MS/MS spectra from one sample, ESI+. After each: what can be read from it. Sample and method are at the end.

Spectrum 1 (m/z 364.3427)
{"mz": [151.0967,89.0604,133.0862,107.0708,152.1006,265.9715,290.9044], "int": [100,73,11,4,3,2,2], "assignment": ["C6H15O4+","","","C4H11O3+","","",""]}
Result: C20H46NO4+; most likely C20H42O4 as [M+NH4]+. No structure assigned. (p = 0.95). It comes off at 2.5 min.
Structure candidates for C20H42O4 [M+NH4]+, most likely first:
- 2-[2-(2-tetradecoxyethoxy)ethoxy]ethanol, CCCCCCCCCCCCCCOCCOCCOCCO: 59%
- something else: 41%

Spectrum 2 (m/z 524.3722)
{"mz": [184.0738,104.1076,524.3730,86.0972,125.0002,60.0817,506.3640,283.1761,71.0738,341.3063,185.0772], "int": [100,79,37,33,15,9,7,4,3,3,2], "assignment": ["C5H15NO4P+","C5H14NO+","precursor","C5H12N+","C2H6O4P+","C3H10N+","C26H53NO6P+","","","",""]}
Result: [M+H]+ of LPC 18:0, C26H54NO7P (rule-based lipid annotation). It comes off at 2.3 min.

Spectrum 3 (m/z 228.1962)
{"mz": [95.0862,109.1018,83.0863,81.0707,67.0551,175.1484,69.0707,97.1020,193.1589,133.1013,102.1284,119.0859,210.1857,55.0551,111.0811,93.0705,184.0999,137.0966,151.1485,123.1173,97.0655,105.0707], "int": [100,54,46,44,43,40,24,23,21,18,17,15,15,13,11,11,8,8,8,7,4,4], "assignment": ["C7H11+","C8H13+","C6H11+","C6H9+","C5H7+","C13H19+","C5H9+","C7H13+","C13H21O+","C10H13+","C6H16N+","C9H11+","C13H24NO+","C4H7+","C7H11O+","C7H9+","","","C11H19+","C9H15+","C6H9O+","C8H9+"]}
Result: Composition C13H26NO2+; not identified further. Likely class: Fatty Acyls. (p = 1.00). It comes off at 2.7 min.

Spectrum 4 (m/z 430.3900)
{"mz": [430.3889,174.1492,156.1385,98.0971,297.2793,298.2827,85.0655,81.0707,116.1080,71.0863,59.0615,134.0464,169.1396,339.1174,154.1414,84.9010,57.0708], "int": [100,95,32,29,27,8,8,7,7,7,6,6,6,6,6,5,5], "assignment": ["precursor","C9H20NO2+","C9H18NO+","C6H12N+","C19H37O2+","","C5H9O+","C6H9+","C6H14NO+","C5H11+","","C4H8NO4+","","","","","C4H9+"]}
Result: C25H52NO4+; most likely C25H51NO4 as [M+H]+. No structure assigned. (p = 0.95). It comes off at 2.6 min.
Structure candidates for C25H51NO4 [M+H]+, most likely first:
- CCCCCCCCCCCCCCCC(=O)OC(C)CN(CC(C)O)CC(C)O (in silico): 19%
- something else: 81%

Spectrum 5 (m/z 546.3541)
{"mz": [104.1076,487.2813,546.3535,86.0972,146.9821,89.0603,488.2835,341.3055,71.0865,529.3747,85.1019,121.0659,440.3793,66.0296], "int": [100,51,39,22,17,10,4,4,4,3,3,2,2,2], "assignment": ["C5H14NO+","C23H45NaO7P+","precursor","C5H12N+","C2H5NaO4P+","","","C21H41O3+","C5H11+","","C6H13+","","",""]}
Result: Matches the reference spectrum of LPC 18:0: C26H54NO7P, ion [M+Na]+. It comes off at 2.4 min.

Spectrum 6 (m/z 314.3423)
{"mz": [314.3423,58.0660,62.0609,296.3311,219.8258], "int": [100,70,10,5,3], "assignment": ["precursor","C3H8N+","C2H8NO+","",""]}
Result: Composition C20H44NO+; not identified further. (p = 1.00). It comes off at 2.6 min.

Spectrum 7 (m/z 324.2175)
{"mz": [149.0235,205.0869,290.3432,219.0893], "int": [100,11,7,6], "assignment": ["C8H5O3+","","",""]}
Result: Composition C18H30NO4+; not identified further. (p = 0.98). It comes off at 3.1 min.

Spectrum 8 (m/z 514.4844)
{"mz": [57.0708,71.0863,85.1020,101.0604,147.0655,129.0550,111.0446,89.0604,311.2596,121.0654,297.2426,133.0865,315.1807,497.4548,441.3213,497.3872,88.1129,59.0611,83.0497,439.8973,55.0550,439.3926], "int": [100,100,72,52,46,42,40,32,26,15,14,13,12,11,10,10,10,9,9,8,7,7], "assignment": ["C4H9+","C5H11+","C6H13+","C5H9O2+","C6H11O4+","C6H9O3+","C6H7O2+","","","C8H9O+","","","","","","","","","C5H7O+","","C4H7+",""]}
Result: C31H64NO4+; most likely C31H60O4 as [M+NH4]+. No structure assigned. (p = 0.97). It comes off at 2.4 min.
Structure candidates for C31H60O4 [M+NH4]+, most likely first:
- 1-O-dodecyl 6-O-tridecyl hexanedioate, CCCCCCCCCCCCCOC(=O)CCCCC(=O)OCCCCCCCCCCCC: 11%
- CC(C)CCCCCCCCCCOC(=O)CCCCC(=O)OCCCCCCCCCC(C)C (in silico): 4%
- something else: 85%

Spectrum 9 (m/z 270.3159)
{"mz": [270.3159,57.0708,71.0864,85.1019,95.0864,225.2582,217.9935,201.0024,71.0458,69.9563], "int": [100,37,28,16,3,2,2,2,2,2], "assignment": ["precursor","C4H9+","C5H11+","C6H13+","","C16H33+","","","",""]}
Result: Composition C18H40N+; not identified further. Likely class: Organonitrogen compounds. (p = 1.00). It comes off at 2.5 min.

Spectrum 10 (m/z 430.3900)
{"mz": [430.3905,174.1490,98.0969,156.1389,297.2798,319.6806,57.0710], "int": [100,87,51,19,19,9,5], "assignment": ["precursor","C9H20NO2+","C6H12N+","C9H18NO+","C19H37O2+","","C4H9+"]}
Result: C25H52NO4+; most likely C25H51NO4 as [M+H]+. No structure assigned. (p = 0.94). It comes off at 3.1 min.
Structure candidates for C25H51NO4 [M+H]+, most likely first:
- CCCCCCCCCCCCCCCC(=O)OC(C)CN(CC(C)O)CC(C)O (in silico): 17%
- something else: 83%

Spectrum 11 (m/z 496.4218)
{"mz": [89.0604,283.1756,133.0863,177.1124,284.1790,71.0864,496.4228,195.1233,57.0708,184.0735,85.1021], "int": [100,70,48,13,5,4,4,3,3,3,3], "assignment": ["","C12H27O7+","","","","C5H11+","precursor","","","",""]}
Result: C26H58NO7+; most likely C26H54O7 as [M+NH4]+. No structure assigned. Likely class: Organooxygen compounds. (p = 0.91). It comes off at 2.3 min.
Structure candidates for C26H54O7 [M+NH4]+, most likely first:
- 3,6,9,12,15,18-Hexaoxadotriacontan-1-ol, CCCCCCCCCCCCCCOCCOCCOCCOCCOCCOCCO: 30%
- CCCCCCCCCCCCC(C)OCCOCCOCCOCCOCCOCCO (in silico): 7%
- something else: 63%

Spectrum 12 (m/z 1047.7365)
{"mz": [104.1075,184.0737,524.3688,1047.7305,86.0971,125.0003,769.4646,968.4255,646.8851,80.9289,442.9485,146.8259,93.0701,202.0902], "int": [100,97,47,44,13,8,6,6,6,6,6,6,5,5], "assignment": ["C5H14NO+","C5H15NO4P+","","precursor","C5H12N+","C2H6O4P+","C34H75O14P2+","","","","","","C7H9+",""]}
Result: Composition C52H109N2O14P2+; not identified further. (p = 0.99). It comes off at 2.4 min.

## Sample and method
Species: Homo sapiens
Preparation in this study: Plasma lipids extracted with chloroform/methanol (2:1); Ultimate 3000 LC with X-select CSH C18 column, Q-Exactive in data-dependent mode, ESI+ and ESI-; pooled plasma QC.
Sample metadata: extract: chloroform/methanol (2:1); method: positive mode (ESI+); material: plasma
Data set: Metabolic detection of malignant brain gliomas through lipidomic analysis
